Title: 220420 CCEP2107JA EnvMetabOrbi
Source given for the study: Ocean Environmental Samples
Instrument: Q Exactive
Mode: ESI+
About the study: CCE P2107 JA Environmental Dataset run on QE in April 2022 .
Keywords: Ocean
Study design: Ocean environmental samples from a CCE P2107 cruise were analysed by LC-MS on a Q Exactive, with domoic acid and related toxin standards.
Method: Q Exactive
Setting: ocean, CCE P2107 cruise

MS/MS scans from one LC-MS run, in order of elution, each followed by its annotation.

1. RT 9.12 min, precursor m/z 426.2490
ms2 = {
    143.071: (34, "C7H11O3+"),
    229.123: (39, "C15H17O2+"),
    249.090: 46,
    271.169: 39,
    299.165: (90, "C19H23O3+"),
    317.175: (65, "C19H25O4+"),
    345.170: (57, "C20H25O5+ (loss of C2H11NO2)"),
    349.202: (84, "C20H29O5+ (loss of C2H7NO2)"),
    359.186: (65, "C21H27O5+ (loss of CH9NO2)"),
    377.197: (100, "C21H29O6+ (loss of CH7NO)")
}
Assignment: C22H36NO7+; most likely C22H32O7 as [M+NH4]+. No structure assigned.

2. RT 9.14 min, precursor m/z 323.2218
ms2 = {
    91.054: (35, "C7H7+"),
    119.086: (41, "C9H11+"),
    121.101: (51, "C9H13+"),
    131.086: (33, "C10H11+"),
    133.101: (100, "C10H13+"),
    147.117: (68, "C11H15+"),
    171.117: (33, "C13H15+"),
    213.164: (76, "C16H21+"),
    231.175: 85,
    323.222: (50, "C19H31O4+ (precursor)")
}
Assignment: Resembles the [M+H]+ spectrum of Dihydrotestosterone (CC12CCC3C(CCC4CC(=O)CCC43C)C1CCC2O, m/z 291.2319); the precursor differs by +O2. Likely C19H30O4, observed as [M+H]+. Treat the relationship as a lead only.

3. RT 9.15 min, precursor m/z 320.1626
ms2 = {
    165.091: (30, "C10H13O2+"),
    175.148: (33, "C13H19+"),
    203.143: (39, "C14H19O+"),
    221.154: (57, "C14H21O2+ (loss of CH6ClNO2)"),
    231.138: 14,
    249.149: 44,
    257.130: (83, "C14H22ClO2+ (loss of CH5NO2)"),
    267.159: 45,
    285.125: (14, "C15H22ClO3+ (loss of H2O + NH3)"),
    303.135: (100, "C15H24ClO4+ (loss of NH3)")
}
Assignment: Ion formula C15H27ClNO4+; adduct and structure open.

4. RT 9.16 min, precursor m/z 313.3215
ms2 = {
    130.159: 2,
    142.159: (46, "C9H20N+"),
    172.170: (58, "C10H22NO+"),
    184.170: 2,
    201.196: 1,
    313.322: (100, "C19H41N2O+ (precursor)")
}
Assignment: C19H41N2O+; most likely C19H40N2O as [M+H]+. No structure assigned.
Possible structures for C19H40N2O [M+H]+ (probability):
- CCCCCCCCNCCC(=O)NCCCCCCCC (in silico), p=10%
- something else, p=90%

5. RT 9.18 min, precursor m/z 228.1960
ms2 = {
    81.070: (38, "C6H9+"),
    83.086: (26, "C6H11+"),
    93.070: (13, "C7H9+"),
    95.085: (100, "C7H11+"),
    97.101: (26, "C7H13+"),
    109.101: (62, "C8H13+"),
    119.085: (18, "C9H11+"),
    133.101: (20, "C10H13+ (loss of C3H13NO2)"),
    175.148: (54, "C13H19+ (loss of 2 H2O + NH3)"),
    193.158: (21, "C13H21O+ (loss of H2O + NH3)")
}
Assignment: Ion formula C13H26NO2+; adduct and structure open. Likely class: Fatty Acyls.

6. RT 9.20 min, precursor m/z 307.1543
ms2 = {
    95.049: (26, "C6H7O+"),
    137.096: (28, "C9H13O+"),
    173.096: (26, "C12H13O+"),
    179.070: (62, "C10H11O3+"),
    181.086: (41, "C10H13O3+"),
    187.112: (33, "C13H15O+"),
    215.107: (66, "C14H15O2+ (loss of C3H8O3)"),
    233.081: (42, "C13H13O4+ (loss of C4H10O)"),
    275.128: (100, "C16H19O4+ (loss of CH4O)"),
    307.154: (46, "C17H23O5+ (precursor)")
}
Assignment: C17H23O5+; most likely C17H22O5 as [M+H]+. No structure assigned.

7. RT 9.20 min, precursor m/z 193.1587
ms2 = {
    81.070: (30, "C6H9+"),
    93.070: (23, "C7H9+"),
    95.086: (47, "C7H11+ (loss of C6H10O)"),
    109.101: (26, "C8H13+ (loss of C5H8O)"),
    119.086: (33, "C9H11+ (loss of C4H10O)"),
    133.101: (39, "C10H13+ (loss of C3H8O)"),
    147.117: (21, "C11H15+ (loss of C2H6O)"),
    149.133: (20, "C11H17+ (loss of C2H4O)"),
    175.148: (98, "C13H19+ (loss of H2O)"),
    193.159: (100, "C13H21O+ (precursor)")
}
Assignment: Ion formula C13H21O+; adduct and structure open. Possibly formed in the source.

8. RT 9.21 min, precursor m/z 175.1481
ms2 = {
    81.070: (12, "C6H9+ (loss of C7H10)"),
    91.054: (14, "C7H7+ (loss of C6H12)"),
    93.070: (15, "C7H9+ (loss of C6H10)"),
    95.086: (10, "C7H11+ (loss of C6H8)"),
    105.070: (17, "C8H9+ (loss of C5H10)"),
    107.086: (7, "C8H11+ (loss of C5H8)"),
    119.086: (30, "C9H11+ (loss of C4H8)"),
    133.101: (33, "C10H13+ (loss of C3H6)"),
    147.117: (20, "C11H15+ (loss of C2H4)"),
    175.148: (100, "C13H19+ (precursor)")
}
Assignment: Ion formula C13H19+; adduct and structure open. Possibly formed in the source.

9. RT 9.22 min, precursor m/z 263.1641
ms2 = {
    107.086: (24, "C8H11+"),
    119.086: (23, "C9H11+"),
    133.101: (21, "C10H13+"),
    163.112: 26,
    203.107: (43, "C13H15O2+ (loss of C3H8O)"),
    203.143: (43, "C14H19O+ (loss of C2H4O2)"),
    231.102: 26,
    231.138: (30, "C15H19O2+ (loss of CH4O)"),
    245.154: (32, "C16H21O2+ (loss of H2O)"),
    263.165: (100, "C16H23O3+ (precursor)")
}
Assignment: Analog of Damsin (C=C1C(=O)OC2C1CCC(C)C1CCC(=O)C12C); mass difference +14.0157, +CH2. Likely C16H22O3, observed as [M+H]+. The formula is firmer than the structure.

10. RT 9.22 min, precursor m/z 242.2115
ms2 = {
    81.070: (13, "C6H9+"),
    83.086: (7, "C6H11+"),
    93.070: (9, "C7H9+"),
    95.086: (23, "C7H11+"),
    109.101: (13, "C8H13+"),
    133.101: (8, "C10H13+"),
    175.148: (11, "C13H19+ (loss of CH9NO2)"),
    210.185: (27, "C13H24NO+ (loss of CH4O)"),
    225.185: (9, "C14H25O2+ (loss of NH3)"),
    242.212: (100, "C14H28NO2+ (precursor)")
}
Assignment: Ion formula C14H28NO2+; adduct and structure open.

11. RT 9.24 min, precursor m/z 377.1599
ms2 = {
    225.091: (17, "C15H13O2+"),
    227.107: (9, "C15H15O2+"),
    239.107: (14, "C16H15O2+"),
    243.102: (11, "C15H15O3+"),
    267.102: (17, "C17H15O3+"),
    285.113: (18, "C17H17O4+ (loss of C3H8O3)"),
    299.129: (16, "C18H19O4+ (loss of C2H6O3)"),
    313.108: (11, "C18H17O5+ (loss of C2H8O2)"),
    345.134: (100, "C19H21O6+ (loss of CH4O)"),
    377.158: (17, "C20H25O7+ (precursor)")
}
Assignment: Ion formula C20H25O7+; adduct and structure open.

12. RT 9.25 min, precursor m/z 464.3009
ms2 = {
    107.086: (71, "C8H11+"),
    109.101: (100, "C8H13+"),
    121.101: (81, "C9H13+"),
    135.117: (92, "C10H15+"),
    147.117: (51, "C11H15+"),
    151.112: (73, "C10H15O+"),
    159.117: (65, "C12H15+"),
    171.117: (58, "C13H15+"),
    185.133: (57, "C14H17+"),
    428.281: (73, "C26H38NO4+ (loss of 2 H2O)")
}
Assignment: Ion formula C26H42NO6+; adduct and structure open.

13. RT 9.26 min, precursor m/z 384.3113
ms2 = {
    95.086: (42, "C7H11+"),
    107.086: (39, "C8H11+"),
    109.101: (34, "C8H13+"),
    121.101: (36, "C9H13+"),
    131.086: (35, "C10H11+"),
    145.101: (39, "C11H13+"),
    159.117: (33, "C12H15+"),
    331.263: (100, "C22H35O2+ (loss of 2 H2O + NH3)"),
    335.149: 36,
    335.186: 42
}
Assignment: Ion formula C22H42NO4+; adduct and structure open.

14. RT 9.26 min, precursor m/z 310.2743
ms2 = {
    81.070: (100, "C6H9+"),
    86.060: (46, "C4H8NO+"),
    93.070: (19, "C7H9+"),
    95.086: (50, "C7H11+"),
    107.086: (17, "C8H11+"),
    109.101: (26, "C8H13+"),
    121.101: (17, "C9H13+"),
    145.101: (21, "C11H13+"),
    247.170: 19,
    292.264: (50, "C19H34NO+ (loss of H2O)")
}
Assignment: Ion formula C19H36NO2+; adduct and structure open.

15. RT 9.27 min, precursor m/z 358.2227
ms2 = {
    85.029: (100, "C4H5O2+"),
    109.101: (6, "C8H13+"),
    165.091: (16, "C10H13O2+"),
    179.107: (7, "C11H15O2+"),
    207.102: 18,
    225.112: (20, "C12H17O4+"),
    263.165: (7, "C16H23O3+ (loss of C2H9NO3)"),
    291.159: (11, "C17H23O4+ (loss of CH9NO2)"),
    299.222: (9, "C17H31O4+ (loss of CHNO2)"),
    309.170: (17, "C17H25O5+ (loss of CH7NO)")
}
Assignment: acylcarnitine; CAR 11:2;O2; C18H31NO6; [M+H]+.

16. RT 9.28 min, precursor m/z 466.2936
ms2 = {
    86.097: (19, "C5H12N+"),
    104.107: (91, "C5H14NO+"),
    125.000: (7, "C2H6O4P+"),
    184.074: (100, "C5H15NO4P+"),
    283.227: 3,
    448.283: (10, "C22H43NO6P+ (loss of H2O)"),
    466.294: (20, "C22H45NO7P+ (precursor)")
}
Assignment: Lipid: LPC 14:1 (C22H44NO7P, [M+H]+).

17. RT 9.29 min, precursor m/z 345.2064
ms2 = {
    107.086: (20, "C8H11+"),
    119.086: (15, "C9H11+"),
    151.112: (16, "C10H15O+"),
    211.113: (15, "C15H15O+"),
    229.123: (15, "C15H17O2+"),
    271.170: (21, "C18H23O2+ (loss of C3H6O2)"),
    285.149: (15, "C18H21O3+ (loss of C3H8O)"),
    313.180: (31, "C20H25O3+ (loss of CH4O)"),
    327.196: (14, "C21H27O3+ (loss of H2O)"),
    345.206: (100, "C21H29O4+ (precursor)")
}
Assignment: Ion formula C21H29O4+; adduct and structure open.

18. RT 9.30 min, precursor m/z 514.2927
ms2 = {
    86.097: (24, "C5H12N+"),
    93.070: (5, "C7H9+"),
    95.086: (4, "C7H11+"),
    104.107: (82, "C5H14NO+"),
    107.085: (5, "C8H11+"),
    125.000: (9, "C2H6O4P+"),
    184.074: (100, "C5H15NO4P+"),
    199.096: (5, "C10H15O4+"),
    496.283: (7, "C26H43NO6P+ (loss of H2O)"),
    514.295: (15, "C26H45NO7P+ (precursor)")
}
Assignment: Level 3: LPC 18:5 | C26H44NO7P | [M+H]+.

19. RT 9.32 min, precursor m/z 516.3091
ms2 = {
    86.096: (27, "C5H12N+"),
    104.107: (100, "C5H14NO+"),
    125.000: (11, "C2H6O4P+"),
    184.073: (100, "C5H15NO4P+"),
    498.298: (4, "C26H45NO6P+ (loss of H2O)"),
    516.309: (8, "C26H47NO7P+ (precursor)")
}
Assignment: Level 3: LPC 18:4 | C26H46NO7P | [M+H]+.

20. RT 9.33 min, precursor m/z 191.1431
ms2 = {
    95.086: (7, "C7H11+ (loss of C6H8O)"),
    97.065: (20, "C6H9O+ (loss of C7H10)"),
    107.086: (3, "C8H11+ (loss of C5H8O)"),
    121.101: (4, "C9H13+ (loss of C4H6O)"),
    131.086: (6, "C10H11+ (loss of C3H8O)"),
    133.101: (11, "C10H13+ (loss of C3H6O)"),
    135.081: (7, "C9H11O+ (loss of C4H8)"),
    145.101: (2, "C11H13+ (loss of C2H6O)"),
    173.133: (6, "C13H17+ (loss of H2O)"),
    191.143: (100, "C13H19O+ (precursor)")
}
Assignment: Ion formula C13H19O+; adduct and structure open.

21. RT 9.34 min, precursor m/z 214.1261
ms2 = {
    81.070: (5, "C6H9+"),
    95.086: (10, "C7H11+"),
    98.096: 3,
    100.112: (11, "C6H14N+"),
    102.001: (100, "C3H4NOS+"),
    161.132: 8,
    169.170: 4,
    179.143: 3,
    197.153: 3,
    214.126: (53, "C11H20NOS+ (precursor)")
}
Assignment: [M+H]+ of C11H19NOS: Octhilinone, CCCCCCCCn1sccc1=O.
Possible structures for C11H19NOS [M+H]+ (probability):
- Octhilinone, CCCCCCCCn1sccc1=O, p=91%
- something else, p=9%

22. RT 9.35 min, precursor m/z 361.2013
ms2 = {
    105.070: (26, "C8H9+"),
    107.086: (28, "C8H11+"),
    119.086: (26, "C9H11+"),
    133.101: (28, "C10H13+"),
    191.070: (100, "C11H11O3+"),
    283.170: (22, "C19H23O2+ (loss of C2H6O3)"),
    311.164: (30, "C20H23O3+ (loss of CH6O2)"),
    329.176: (32, "C20H25O4+ (loss of CH4O)"),
    343.191: (22, "C21H27O4+ (loss of H2O)"),
    361.201: (59, "C21H29O5+ (precursor)")
}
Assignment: Ion formula C21H29O5+; adduct and structure open.

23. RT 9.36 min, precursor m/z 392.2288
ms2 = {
    111.044: (54, "C6H7O2+"),
    115.075: (27, "C6H11O2+"),
    129.055: (19, "C6H9O3+"),
    143.070: (56, "C7H11O3+"),
    149.024: (19, "C8H5O3+"),
    161.081: (38, "C7H13O4+"),
    215.128: (100, "C11H19O4+"),
    243.138: (22, "C16H19O2+"),
    303.159: (29, "C18H23O4+ (loss of H11NO4)"),
    339.136: 48
}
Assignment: C18H34NO8+; most likely C18H30O8 as [M+NH4]+. No structure assigned.

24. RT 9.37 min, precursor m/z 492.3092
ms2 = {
    86.097: (17, "C5H12N+"),
    104.107: (86, "C5H14NO+"),
    109.101: (6, "C8H13+"),
    119.086: (6, "C9H11+"),
    125.000: (7, "C2H6O4P+"),
    129.055: (6, "C6H9O3+"),
    171.081: (7, "C12H11O+"),
    173.096: (7, "C12H13O+"),
    184.074: (100, "C5H15NO4P+"),
    474.299: (9, "C24H45NO6P+ (loss of H2O)")
}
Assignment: Lipid: LPC 16:2 (C24H46NO7P, [M+H]+). Double-bond position and branching are not determined.

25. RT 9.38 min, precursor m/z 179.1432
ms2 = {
    81.070: (7, "C6H9+ (loss of C6H10O)"),
    95.086: (10, "C7H11+ (loss of C5H8O)"),
    105.070: (8, "C8H9+ (loss of C4H10O)"),
    107.086: (8, "C8H11+ (loss of C4H8O)"),
    109.065: (16, "C7H9O+ (loss of C5H10)"),
    119.086: (17, "C9H11+ (loss of C3H8O)"),
    123.080: (8, "C8H11O+ (loss of C4H8)"),
    133.101: (10, "C10H13+ (loss of C2H6O)"),
    135.117: (6, "C10H15+ (loss of C2H4O)"),
    179.143: (100, "C12H19O+ (precursor)")
}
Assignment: Ion formula C12H19O+; adduct and structure open.

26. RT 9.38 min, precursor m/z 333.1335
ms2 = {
    115.039: (12, "C5H7O3+"),
    185.096: (12, "C13H13O+"),
    213.091: (26, "C14H13O2+"),
    227.107: (15, "C15H15O2+"),
    241.086: (11, "C15H13O3+ (loss of C3H8O3)"),
    255.102: (13, "C16H15O3+ (loss of C2H6O3)"),
    259.097: (30, "C15H15O4+ (loss of C3H6O2)"),
    287.128: (100, "C17H19O4+ (loss of CH2O2)"),
    315.123: (15, "C18H19O5+ (loss of H2O)"),
    333.133: (21, "C18H21O6+ (precursor)")
}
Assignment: C18H21O6+; most likely C18H20O6 as [M+H]+. No structure assigned.

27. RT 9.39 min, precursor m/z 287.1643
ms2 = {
    133.101: (16, "C10H13+"),
    149.096: (33, "C10H13O+"),
    159.117: (17, "C12H15+"),
    187.112: (38, "C13H15O+"),
    205.123: (18, "C13H17O2+ (loss of C5H6O)"),
    227.107: (14, "C15H15O2+ (loss of C3H8O)"),
    227.143: (18, "C16H19O+ (loss of C2H4O2)"),
    229.123: (99, "C15H17O2+ (loss of C3H6O)"),
    269.154: (19, "C18H21O2+ (loss of H2O)"),
    287.165: (100, "C18H23O3+ (precursor)")
}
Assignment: Ion formula C18H23O3+; adduct and structure open.

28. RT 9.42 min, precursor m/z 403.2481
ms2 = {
    95.086: (89, "C7H11+"),
    105.070: (36, "C8H9+"),
    107.086: (36, "C8H11+"),
    109.101: (36, "C8H13+"),
    119.086: (33, "C9H11+"),
    133.101: (100, "C10H13+"),
    137.096: (39, "C9H13O+"),
    151.075: (32, "C9H11O2+"),
    161.133: (45, "C12H17+"),
    169.086: (46, "C9H13O3+")
}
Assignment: Ion formula C24H35O5+; adduct and structure open.

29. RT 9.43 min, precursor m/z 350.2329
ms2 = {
    213.128: 20,
    215.144: (23, "C15H19O+"),
    273.149: (17, "C17H21O3+ (loss of C3H11NO)"),
    287.201: (21, "C19H27O2+ (loss of CH5NO2)"),
    297.186: (48, "C20H25O2+ (loss of 2 H2O + NH3)"),
    301.144: 20,
    315.196: (100, "C20H27O3+ (loss of H2O + NH3)"),
    333.170: 19,
    333.206: (59, "C20H29O4+ (loss of NH3)"),
    350.233: (24, "C20H32NO4+ (precursor)")
}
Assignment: C20H32NO4+; most likely C20H28O4 as [M+NH4]+. No structure assigned.

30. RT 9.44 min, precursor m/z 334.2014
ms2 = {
    105.034: (51, "C7H5O+"),
    179.107: (65, "C11H15O2+"),
    217.159: (32, "C15H21O+"),
    235.170: (100, "C15H23O2+ (loss of C4H5NO2)"),
    257.154: (32, "C17H21O2+ (loss of C2H7NO2)"),
    263.165: (45, "C16H23O3+ (loss of C3H5NO)"),
    271.170: (47, "C18H23O2+ (loss of CH5NO2)"),
    299.165: (58, "C19H23O3+ (loss of H2O + NH3)"),
    317.147: 42,
    317.176: (96, "C19H25O4+ (loss of NH3)")
}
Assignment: Ion formula C19H28NO4+; adduct and structure open.

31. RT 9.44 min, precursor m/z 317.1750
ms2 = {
    93.070: (35, "C7H9+"),
    107.086: (61, "C8H11+"),
    119.086: (34, "C9H11+"),
    133.101: (35, "C10H13+"),
    179.107: (80, "C11H15O2+"),
    217.159: (44, "C15H21O+"),
    235.170: (100, "C15H23O2+ (loss of C4H2O2)"),
    257.154: (41, "C17H21O2+ (loss of C2H4O2)"),
    263.164: (35, "C16H23O3+ (loss of C3H2O)"),
    317.174: (92, "C19H25O4+ (precursor)")
}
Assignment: Ion formula C19H25O4+; adduct and structure open.

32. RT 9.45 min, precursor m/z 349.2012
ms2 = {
    107.086: (45, "C8H11+"),
    109.101: (30, "C8H13+"),
    123.117: (34, "C9H15+"),
    149.096: (31, "C10H13O+"),
    151.112: (100, "C10H15O+"),
    257.190: (30, "C18H25O+ (loss of C2H4O4)"),
    271.170: (32, "C18H23O2+ (loss of C2H6O3)"),
    317.175: (36, "C19H25O4+ (loss of CH4O)"),
    331.191: (49, "C20H27O4+ (loss of H2O)"),
    349.201: (64, "C20H29O5+ (precursor)")
}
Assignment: C20H29O5+; most likely C20H28O5 as [M+H]+. No structure assigned.

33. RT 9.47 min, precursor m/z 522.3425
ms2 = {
    91.054: (8, "C7H7+"),
    93.070: (8, "C7H9+"),
    95.049: (9, "C6H7O+"),
    95.086: (9, "C7H11+"),
    104.107: (32, "C5H14NO+"),
    105.070: (9, "C8H9+"),
    107.086: (10, "C8H11+"),
    119.085: (10, "C9H11+"),
    145.101: (9, "C11H13+"),
    522.343: (100, "C29H48NO7+ (precursor)")
}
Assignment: Ion formula C29H48NO7+; adduct and structure open.

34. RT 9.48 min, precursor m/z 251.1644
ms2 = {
    119.086: 3,
    131.085: (9, "C10H11+"),
    145.101: (11, "C11H13+"),
    173.133: (52, "C13H17+ (loss of C2H6O3)"),
    191.143: (9, "C13H19O+ (loss of C2H4O2)"),
    219.138: (100, "C14H19O2+ (loss of CH4O)"),
    251.164: (4, "C15H23O3+ (precursor)")
}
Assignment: Ion formula C15H23O3+; adduct and structure open.

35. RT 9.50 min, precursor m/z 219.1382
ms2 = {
    119.086: (5, "C9H11+"),
    131.086: (15, "C10H11+ (loss of C4H8O2)"),
    145.101: (18, "C11H13+ (loss of C3H6O2)"),
    159.117: (9, "C12H15+ (loss of C2H4O2)"),
    173.133: (58, "C13H17+ (loss of CH2O2)"),
    177.091: (8, "C11H13O2+ (loss of C3H6)"),
    187.112: (6, "C13H15O+ (loss of CH4O)"),
    191.143: (12, "C13H19O+ (loss of CO)"),
    204.115: 5,
    219.138: (100, "C14H19O2+ (precursor)")
}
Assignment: Ion formula C14H19O2+; adduct and structure open. May be an in-source fragment of 34.

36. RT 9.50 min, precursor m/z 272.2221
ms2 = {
    81.070: (7, "C6H9+"),
    95.086: (13, "C7H11+"),
    121.101: (11, "C9H13+"),
    135.117: (5, "C10H15+"),
    177.164: (16, "C13H21+ (loss of C2H9NO3)"),
    187.148: (6, "C14H19+ (loss of CH11NO3)"),
    194.190: (21, "C13H24N+ (loss of C2H6O3)"),
    195.174: (8, "C13H23O+ (loss of C2H7NO2)"),
    222.185: (12, "C14H24NO+ (loss of CH6O2)"),
    240.196: (100, "C14H26NO2+ (loss of CH4O)")
}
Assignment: Ion formula C15H30NO3+; adduct and structure open.

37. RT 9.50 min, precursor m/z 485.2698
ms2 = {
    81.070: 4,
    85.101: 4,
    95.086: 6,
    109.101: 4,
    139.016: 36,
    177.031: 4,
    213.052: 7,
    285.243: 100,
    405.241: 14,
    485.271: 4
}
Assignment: No annotation.

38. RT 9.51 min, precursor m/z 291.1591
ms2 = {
    109.065: (20, "C7H9O+"),
    121.065: (39, "C8H9O+"),
    135.081: (16, "C9H11O+"),
    141.091: (18, "C8H13O2+"),
    163.076: (64, "C10H11O2+"),
    217.123: (100, "C14H17O2+ (loss of C3H6O2)"),
    231.138: (26, "C15H19O2+ (loss of C2H4O2)"),
    259.133: (19, "C16H19O3+ (loss of CH4O)"),
    273.185: 14,
    291.159: (59, "C17H23O4+ (precursor)")
}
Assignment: Ion formula C17H23O4+; adduct and structure open.
